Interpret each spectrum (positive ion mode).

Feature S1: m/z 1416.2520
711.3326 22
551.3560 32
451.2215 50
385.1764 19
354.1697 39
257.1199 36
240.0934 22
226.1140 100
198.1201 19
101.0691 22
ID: Unassigned. Observed at 302 s.

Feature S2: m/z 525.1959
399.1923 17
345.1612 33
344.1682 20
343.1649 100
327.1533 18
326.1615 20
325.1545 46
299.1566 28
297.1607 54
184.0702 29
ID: Unassigned. Observed at 455 s.

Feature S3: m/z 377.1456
377.1455 29 precursor
359.1352 4 C17H19N4O5+
244.0906 13
243.0869 100
216.0755 9
200.0813 7 C11H10N3O+
198.0657 10 C11H8N3O+
173.0895 3
172.0865 19 C10H10N3+
ID: [M+H]+, C17H20N4O6, C(C(O)C(O)C(O)CO)n1c2nc(=O)nc(O)c-2nc2cc(C)c(C)cc21, Riboflavin [level 2]. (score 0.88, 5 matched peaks). Observed at 198 s.

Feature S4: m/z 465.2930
340.2895 26
339.2871 100 C21H39O3+
337.2730 13 C21H37O3+
201.0500 13
183.0400 46 C5H12O5P+
155.0089 51 C3H8O5P+
149.1306 4
135.1163 4 C10H15+
127.0131 29
98.9840 22 H4O4P+
ID: C23H46O7P+; most likely C23H45O7P as [M+H]+. No structure assigned. Likely class: Glycerophospholipids. Observed at 483 s.
Chance of each structure for C23H45O7P [M+H]+: CCCCCCCCC=CCCCCCCCC(=O)OCC(O)COP(=O)(O)OCC (0.48); CCCCCCCCC=CCCCCCCCC(=O)OCC(O)COP(=O)(OC)OC (0.19); not listed (0.33)

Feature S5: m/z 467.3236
421.3141 5
339.2862 8
205.0935 7
189.0703 16
188.0681 100
183.0358 7
159.0895 34
155.0102 7
146.0581 25
132.0811 9 C9H10N+
ID: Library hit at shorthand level: FA 18:2 amide of tryptophan | C29H42N2O3 | [M+H]+. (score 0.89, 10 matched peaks). Observed at 501 s.

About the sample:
Source given for the study: food metagenome
Mass spectrometer: maXis
Preparation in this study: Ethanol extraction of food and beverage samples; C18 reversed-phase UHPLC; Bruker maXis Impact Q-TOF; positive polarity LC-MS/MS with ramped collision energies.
Extract: ethanol
Material: food and beverage
Method: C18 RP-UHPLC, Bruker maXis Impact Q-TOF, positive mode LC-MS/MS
Study: Global Foodomics dataset 3500
MassIVE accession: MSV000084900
